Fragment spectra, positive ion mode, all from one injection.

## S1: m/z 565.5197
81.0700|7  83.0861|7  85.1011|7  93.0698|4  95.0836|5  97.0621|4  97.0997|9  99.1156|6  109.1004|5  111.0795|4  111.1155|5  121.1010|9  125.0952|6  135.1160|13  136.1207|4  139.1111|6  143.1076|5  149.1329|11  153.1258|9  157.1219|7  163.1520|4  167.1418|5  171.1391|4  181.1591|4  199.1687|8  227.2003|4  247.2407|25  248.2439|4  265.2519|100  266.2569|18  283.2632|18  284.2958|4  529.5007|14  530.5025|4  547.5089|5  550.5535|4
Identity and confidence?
Peaks explained: 283.2632 C18H35O2+, 265.2519 C18H33O+, 247.2407 C18H31+, 149.1329 C11H17+, 135.1160 C10H15+, 97.0997 C7H13+. The ion is C36H69O4+. Likely class: Fatty Acyls. Retention time: 593 s.

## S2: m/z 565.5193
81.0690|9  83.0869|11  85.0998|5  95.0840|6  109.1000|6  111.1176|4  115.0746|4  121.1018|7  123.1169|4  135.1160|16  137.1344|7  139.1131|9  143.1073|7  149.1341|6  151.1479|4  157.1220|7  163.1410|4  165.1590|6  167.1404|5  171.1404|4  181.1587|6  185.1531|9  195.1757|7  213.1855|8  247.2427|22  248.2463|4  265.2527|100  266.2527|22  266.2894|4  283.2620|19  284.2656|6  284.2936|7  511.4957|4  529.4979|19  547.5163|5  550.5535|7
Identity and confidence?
Peaks explained: 265.2527 C18H33O+, 247.2427 C18H31+. The ion is C36H69O4+. Likely class: Fatty Acyls. Retention time: 593 s.

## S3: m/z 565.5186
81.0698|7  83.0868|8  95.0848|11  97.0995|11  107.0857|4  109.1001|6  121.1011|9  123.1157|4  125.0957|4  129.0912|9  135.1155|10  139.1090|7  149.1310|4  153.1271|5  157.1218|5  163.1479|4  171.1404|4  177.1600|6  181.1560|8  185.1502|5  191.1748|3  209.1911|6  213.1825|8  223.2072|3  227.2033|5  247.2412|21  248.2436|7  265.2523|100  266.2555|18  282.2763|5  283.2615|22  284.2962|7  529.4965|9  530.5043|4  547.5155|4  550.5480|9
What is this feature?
Fragments: 283.2615 C18H35O2+, 265.2523 C18H33O+. The ion is C36H69O4+. Retention time: 594 s.

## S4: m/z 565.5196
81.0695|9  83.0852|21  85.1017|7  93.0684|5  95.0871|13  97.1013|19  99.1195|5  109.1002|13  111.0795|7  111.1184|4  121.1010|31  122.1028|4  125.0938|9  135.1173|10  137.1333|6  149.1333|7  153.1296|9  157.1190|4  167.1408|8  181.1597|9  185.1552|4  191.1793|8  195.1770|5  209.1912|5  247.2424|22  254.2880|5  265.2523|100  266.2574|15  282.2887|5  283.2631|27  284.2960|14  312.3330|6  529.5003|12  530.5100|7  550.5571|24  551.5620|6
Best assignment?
Fragments: 283.2631 C18H35O2+, 265.2523 C18H33O+, 247.2424 C18H31+, 121.1010 C9H13+. The ion is C36H69O4+. Likely class: Fatty Acyls. Retention time: 594 s.

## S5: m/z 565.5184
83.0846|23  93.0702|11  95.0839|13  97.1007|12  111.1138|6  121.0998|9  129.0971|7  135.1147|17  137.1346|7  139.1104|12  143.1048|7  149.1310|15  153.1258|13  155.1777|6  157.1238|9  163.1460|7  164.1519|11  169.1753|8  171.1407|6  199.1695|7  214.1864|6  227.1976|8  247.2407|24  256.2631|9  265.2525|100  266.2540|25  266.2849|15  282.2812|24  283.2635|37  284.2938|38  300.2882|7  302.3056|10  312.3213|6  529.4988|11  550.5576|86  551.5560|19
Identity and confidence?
Fragment formulas: 283.2635 C18H35O2+, 265.2525 C18H33O+. The ion is C36H69O4+. Retention time: 596 s.

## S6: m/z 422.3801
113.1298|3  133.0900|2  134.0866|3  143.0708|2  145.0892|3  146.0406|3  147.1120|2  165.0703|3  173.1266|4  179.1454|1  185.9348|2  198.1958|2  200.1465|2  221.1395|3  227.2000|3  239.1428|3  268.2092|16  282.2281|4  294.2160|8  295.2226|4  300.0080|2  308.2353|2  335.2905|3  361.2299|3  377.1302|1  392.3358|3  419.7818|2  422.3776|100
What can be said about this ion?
No confident match or formula. Retention time: 706 s.

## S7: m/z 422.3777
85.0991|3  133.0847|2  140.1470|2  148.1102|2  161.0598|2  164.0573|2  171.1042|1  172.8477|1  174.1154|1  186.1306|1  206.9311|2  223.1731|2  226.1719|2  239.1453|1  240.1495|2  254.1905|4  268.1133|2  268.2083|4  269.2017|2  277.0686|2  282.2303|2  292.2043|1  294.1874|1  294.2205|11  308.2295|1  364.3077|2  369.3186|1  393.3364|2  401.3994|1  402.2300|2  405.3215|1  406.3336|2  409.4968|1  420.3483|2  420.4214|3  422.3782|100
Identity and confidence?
No annotation. Retention time: 707 s.

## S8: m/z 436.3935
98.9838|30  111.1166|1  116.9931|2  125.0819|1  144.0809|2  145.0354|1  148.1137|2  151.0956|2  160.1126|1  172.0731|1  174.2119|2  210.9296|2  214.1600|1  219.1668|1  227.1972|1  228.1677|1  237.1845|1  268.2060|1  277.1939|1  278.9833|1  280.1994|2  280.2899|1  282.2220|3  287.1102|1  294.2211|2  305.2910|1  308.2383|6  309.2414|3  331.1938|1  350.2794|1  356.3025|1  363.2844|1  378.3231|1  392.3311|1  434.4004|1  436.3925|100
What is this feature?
Unassigned. Retention time: 709 s.

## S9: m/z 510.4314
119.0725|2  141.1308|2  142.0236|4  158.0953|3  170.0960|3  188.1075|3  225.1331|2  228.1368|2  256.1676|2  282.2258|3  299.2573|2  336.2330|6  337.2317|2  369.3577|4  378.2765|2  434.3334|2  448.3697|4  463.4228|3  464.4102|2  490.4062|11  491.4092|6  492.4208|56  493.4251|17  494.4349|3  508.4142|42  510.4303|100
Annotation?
Formula only (level 4): C34H55NO2, [M+H]+. Retention time: 727 s.

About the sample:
Organism: Homo sapiens
Acquired on: maXis
This injection: extract: 90% ethanol; material: feces (swab extract); method: RP C18 LC-MS/MS positive, maXis qTOF
Project: AMG 500 antibiotics 09222016
